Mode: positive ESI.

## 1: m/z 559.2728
559.273|100 "precursor" / 317.085|11 "C11H18NaO9+" /
335.093|7 / 265.178|5 "C14H26NaO3+" /
427.229|4 "C20H36NaO8+" / 428.230|2 /
515.280|1 / 318.086|1 /
439.230|1 "C21H36NaO8+" / 185.042|1 "C6H10NaO5+"
-> C25H44NaO12+; most likely C25H44O12 as [M+Na]+. No structure assigned. Confidence 0.97. Retention 5.2 min.

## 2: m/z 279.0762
205.076|100 "C14H9N2+" / 233.071|53 "C15H9N2O+" /
206.078|17 / 251.081|15 "C15H11N2O2+" /
234.073|8
-> C16H11N2O3+; most likely C16H10N2O3 as [M+H]+. No structure assigned. Confidence 0.99. Retention 5.3 min.
Structure candidates for C16H10N2O3 [M+H]+, most likely first: 17% 1-(furan-3-yl)-9H-pyrido[3,4-b]indole-3-carboxylic acid, O=C(O)c1cc2c([nH]c3ccccc32)c(-c2ccoc2)n1; 15% Dehydroxymethylflazine, O=C(O)c1cc2c([nH]c3ccccc32)c(-c2ccco2)n1; 68% something else

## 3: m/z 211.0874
169.076|100 "C11H9N2+" / 193.076|97 "C13H9N2+" /
211.086|73 "precursor" / 167.060|16 "C11H7N2+" /
170.078|8 / 194.079|7 /
185.068|6 / 192.068|6 /
166.064|5 "C12H8N+" / 142.064|5
-> [M+H]+ of 1-acetyl beta carboline (C13H10N2O); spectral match. CC(=O)c1nccc2c1[nH]c1ccccc12. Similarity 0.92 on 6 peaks. Retention 5.4 min.

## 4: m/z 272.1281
201.054|100 "C12H9O3+ from *C(=O)C=CC=Cc1ccc2c(c1)OCO2" / 135.044|51 "C8H7O2+" /
143.050|35 "C10H7O+" / 171.045|33 "C11H7O2+" /
115.054|31 "C9H7+" / 159.043|15 /
173.059|12 "C11H9O2+ from *C=CC=Cc1ccc2c(c1)OCO2" / 202.059|10 /
272.127|9 "precursor" / 137.085|7
-> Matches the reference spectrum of Piperyline. Formula C16H17NO3, ion [M+H]+, structure O=C(C=CC=Cc1ccc2c(c1)OCO2)N1CCCC1. Retention 5.7 min.

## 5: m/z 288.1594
135.044|100 "C8H7O2+ methylenedioxybenzyl or methoxybenzoyl" / 288.159|42 "precursor" /
138.092|35 "C8H12NO+ from *C=CC(=O)N1CCCCC1" / 136.047|11
-> Neutral formula C17H21NO3 ([M+H]+); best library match Piperanine, SMILES O=C(C=CCCc1ccc2c(c1)OCO2)N1CCCCC1. Retention 6.0 min.

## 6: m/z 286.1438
201.054|100 "C12H9O3+ from *C(=O)C=CC=Cc1ccc2c(c1)OCO2" / 135.044|32 "C8H7O2+" /
143.049|24 "C10H7O+" / 115.054|22 "C9H7+" /
171.044|21 "C11H7O2+" / 286.144|13 "precursor" /
202.058|12 / 173.060|9 "C11H9O2+ from *C=CC=Cc1ccc2c(c1)OCO2" /
159.044|6 "C10H7O2+"
-> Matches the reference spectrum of Piperine. Formula C17H19NO3, ion [M+H]+, structure O=C(C=CC=Cc1ccc2c(c1)OCO2)N1CCCCC1. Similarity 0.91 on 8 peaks. Retention 6.1 min.

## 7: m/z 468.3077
137.046|100 "C7H7NO2+•" / 184.073|47 "C5H15NO4P+" /
104.107|18 "C5H14NO+" / 468.310|10 "precursor" /
138.047|6 / 466.351|5
-> Level 3: LPC 14:0 | C22H46NO7P | [M+H]+. Branching and the place of the chain on the backbone are not determined. Retention 6.5 min.

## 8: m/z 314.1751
131.049|100 "C9H7O+" / 161.060|27 "C10H9O2+" /
103.055|25 "C8H7+" / 138.091|22 "C8H12NO+" /
314.176|10 "precursor" / 132.053|9 /
135.044|9 "C8H7O2+" / 187.075|5 "C12H11O2+" /
201.090|4 "C13H13O2+" / 112.074|4
-> The ion is C19H24NO3+. Likely class: Benzodioxoles. Confidence 1.00. Retention 6.6 min.

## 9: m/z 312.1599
169.065|100 "C12H9O+" / 141.070|75 "C11H9+" /
227.070|43 "C14H11O3+" / 197.060|28 "C13H9O2+" /
199.075|23 "C13H11O2+" / 131.049|16 "C9H7O+" /
170.068|12 / 142.073|9 /
161.059|8 "C10H9O2+" / 112.076|6 "C6H10NO+"
-> The ion is C19H22NO3+. Confidence 1.00. Retention 6.7 min.

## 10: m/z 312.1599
169.065|100 "C12H9O+" / 141.070|75 "C11H9+" /
227.071|44 "C14H11O3+" / 197.059|29 "C13H9O2+" /
199.076|23 "C13H11O2+" / 131.050|13 /
170.068|11 / 142.072|8 /
161.059|7 "C10H9O2+" / 112.075|7 "C6H10NO+"
-> The ion is C19H22NO3+. Confidence 1.00. Retention 6.7 min.

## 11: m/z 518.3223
184.073|100 / 313.273|53 "C19H37O3+" /
146.981|49 "C2H5NaO4P+" / 462.230|41 /
459.247|38 "C21H41NaO7P+" / 104.107|23 "C5H14NO+" /
314.277|18 / 463.233|12 /
95.085|11 "C7H11+" / 460.250|11
-> The ion is C24H50NNaO7P+. Likely class: Glycerophospholipids. Confidence 1.00. Retention 6.9 min.

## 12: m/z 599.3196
339.289|100 "C21H39O3+" / 340.294|23 /
155.010|16 "C3H8O5P+" / 265.253|5 "C18H33O+"
-> C27H52O12P+; most likely C27H51O12P as [M+H]+. No structure assigned. Confidence 0.99. Retention 7.0 min.

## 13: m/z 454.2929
313.275|100 "C19H37O3+" / 314.278|26 /
282.278|20 "C18H36NO+" / 155.014|8 /
98.983|7 "H4O4P+" / 315.276|7 /
123.118|6 "C9H15+" / 109.101|5 "C8H13+"
-> lysophosphatidylethanolamine; LPE 16:0; C21H44NO7P; [M+H]+. The spectrum gives chain length, not branching or attachment site. Retention 7.0 min.

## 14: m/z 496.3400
184.073|100 "C5H15NO4P+" / 104.107|29 "C5H14NO+" /
496.341|11 "precursor" / 125.000|9 "C2H6O4P+" /
185.077|7 / 86.096|7 "C5H12N+" /
313.275|5
-> [M+H]+ of LPC 16:0, C24H50NO7P (rule-based lipid annotation). Retention 7.1 min.

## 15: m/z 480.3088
339.290|100 "C21H39O3+" / 340.292|26 /
308.294|17 "C20H38NO+" / 135.116|7 "C10H15+" /
265.253|5 / 309.295|5 /
121.101|4 "C9H13+" / 97.102|4
-> Fragments are those of a lysophosphatidylethanolamine. Mass fits LPE 18:1, C23H46NO7P, as [M+H]+. Retention 7.1 min.

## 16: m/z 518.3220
184.073|100 / 459.247|73 "C21H41NaO7P+" /
313.272|16 / 104.107|16 "C5H14NO+" /
146.981|16 "C2H5NaO4P+" / 460.255|14 /
244.097|7 / 86.096|7 "C5H12N+" /
125.001|5 / 461.252|5
-> The ion is C24H50NNaO7P+. Confidence 1.00. Retention 7.1 min.

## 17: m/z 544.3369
146.982|100 "C2H5NaO4P+" / 339.290|71 "C21H39O3+" /
485.264|70 "C23H43NaO7P+" / 544.336|33 "precursor" /
486.265|20 / 340.294|18 /
86.097|7 "C5H12N+"
-> C26H52NNaO7P+; most likely C26H52NO7P as [M+Na]+. No structure assigned. Confidence 0.97. Retention 7.1 min.

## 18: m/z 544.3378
339.290|100 "C21H39O3+" / 146.982|100 "C2H5NaO4P+" /
485.262|75 / 544.338|36 "precursor" /
340.293|27 / 486.267|19 /
86.097|9 "C5H12N+" / 164.992|7 "C2H7NaO5P+" /
341.300|6 / 97.102|5 "C7H13+"
-> C26H52NNaO7P+; most likely C26H52NO7P as [M+Na]+. No structure assigned. Confidence 0.96. Retention 7.1 min.

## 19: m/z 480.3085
339.290|100 "C21H39O3+" / 340.292|26 /
308.294|19 "C20H38NO+" / 155.010|4 "C3H8O5P+" /
313.274|4 "C19H37O3+"
-> [M+H]+ of LPE 18:1, C23H46NO7P (rule-based lipid annotation). Retention 7.2 min.

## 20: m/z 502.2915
459.249|100 "C21H41NaO7P+" / 339.289|27 "C21H39O3+" /
460.251|25 / 441.237|18 "C21H39NaO6P+" /
502.293|15 "precursor" / 195.003|12 "C3H9NaO6P+" /
340.292|10 / 442.239|8 /
120.966|7 / 176.992|6 "C3H7NaO5P+"
-> LPE 18:1, C23H46NO7P, [M+Na]+ (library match). Retention 7.2 min.

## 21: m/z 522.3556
184.073|100 "C5H15NO4P+" / 104.107|25 "C5H14NO+" /
522.355|14 "precursor" / 125.000|7 "C2H6O4P+" /
185.076|6 / 86.096|5 "C5H12N+"
-> Lipid: LPC 18:1 (C26H52NO7P, [M+H]+). Retention 7.2 min.

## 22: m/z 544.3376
485.264|100 "C23H43NaO7P+" / 104.107|33 "C5H14NO+" /
486.267|26 / 146.982|19 "C2H5NaO4P+" /
339.290|16 "C21H39O3+" / 544.339|14 "precursor"
-> Tentative: LPC 18:1 (C26H52NO7P, [M+Na]+). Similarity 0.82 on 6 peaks. Retention 7.2 min.

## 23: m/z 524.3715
184.073|100 "C5H15NO4P+" / 104.107|23 "C5H14NO+" /
524.371|21 "precursor" / 185.076|9 /
506.360|5 "C26H53NO6P+" / 86.096|5 "C5H12N+" /
125.000|5 "C2H6O4P+" / 341.304|4 "C21H41O3+"
-> Fragments are those of a lysophosphatidylcholine. Mass fits LPC 18:0, C26H54NO7P, as [M+H]+. Retention 7.7 min.

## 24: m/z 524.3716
184.074|100 "C5H15NO4P+" / 104.107|22 "C5H14NO+" /
524.370|12 "precursor" / 125.000|8 "C2H6O4P+" /
86.097|6 "C5H12N+" / 185.076|6
-> LPC 18:0, C26H54NO7P, [M+H]+; lysophosphatidylcholine by its class-specific fragments. Retention 7.7 min.

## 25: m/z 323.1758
265.098|100 / 280.121|47 "C17H16N2O2+•" /
266.101|18 / 281.128|17 "C17H17N2O2+" /
247.087|9 / 239.080|5 /
238.075|5
-> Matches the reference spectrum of 1,4-Bis(N-isopropylamino)anthraquinone. Formula C20H22N2O2, ion [M+H]+, structure CC(C)Nc1ccc(NC(C)C)c2c1C(=O)c1ccccc1C2=O. Retention 8.0 min.

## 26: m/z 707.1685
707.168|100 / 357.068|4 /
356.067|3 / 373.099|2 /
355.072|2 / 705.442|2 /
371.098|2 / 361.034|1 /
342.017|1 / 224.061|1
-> Unknown. Retention 10.1 min.

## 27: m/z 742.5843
262.252|100 "C18H32N+" / 562.517|16 "C36H68NO3+" /
544.506|14 / 263.252|10 /
545.517|9 / 563.525|6 /
300.294|5 / 724.581|5 /
532.505|5 / 250.253|5 "C17H32N+"
-> C42H80NO9+; most likely C42H79NO9 as [M+H]+. No structure assigned. Confidence 0.97. Retention 10.5 min.

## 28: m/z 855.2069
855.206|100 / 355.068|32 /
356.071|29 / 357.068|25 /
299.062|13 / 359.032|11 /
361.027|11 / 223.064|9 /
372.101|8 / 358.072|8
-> Unknown. Retention 11.1 min.

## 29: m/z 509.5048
254.249|100 "C16H32NO+" / 282.279|99 "C18H36NO+" /
226.216|35 "C14H28NO+" / 507.333|21 /
283.283|21 / 299.305|21 "C18H39N2O+" /
310.314|18 / 271.277|18 /
255.251|17 / 253.264|16 "C16H33N2+"
-> C32H65N2O2+; most likely C32H64N2O2 as [M+H]+. No structure assigned. Confidence 0.93. Retention 11.3 min.
Structure candidates for C32H64N2O2 [M+H]+, most likely first: 50% N-[2-(tetradecanoylamino)ethyl]hexadecanamide, CCCCCCCCCCCCCCCC(=O)NCCNC(=O)CCCCCCCCCCCCC; 50% something else

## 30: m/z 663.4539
495.267|100 "C30H40O4P+" / 551.331|68 /
607.392|46 "C38H56O4P+" / 496.270|40 /
439.203|31 "C26H32O4P+" / 552.333|29 /
663.453|22 "precursor" / 383.143|16 /
608.402|12 / 440.205|10
-> Neutral formula C42H63O4P ([M+H]+); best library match Tris(2,4-di-tert-butylphenyl)phosphate, SMILES CC(C)(C)c1ccc(OP(=O)(Oc2ccc(C(C)(C)C)cc2C(C)(C)C)Oc2ccc(C(C)(C)C)cc2C(C)(C)C)c(C(C)(C)C)c1. Retention 12.0 min.

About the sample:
Source given for the study: food metagenome
Instrument: maXis
Method: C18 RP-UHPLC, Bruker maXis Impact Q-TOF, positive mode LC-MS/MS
Material: food and beverage
Extract: ethanol
Project: Global Foodomics dataset 3500
Keywords: food
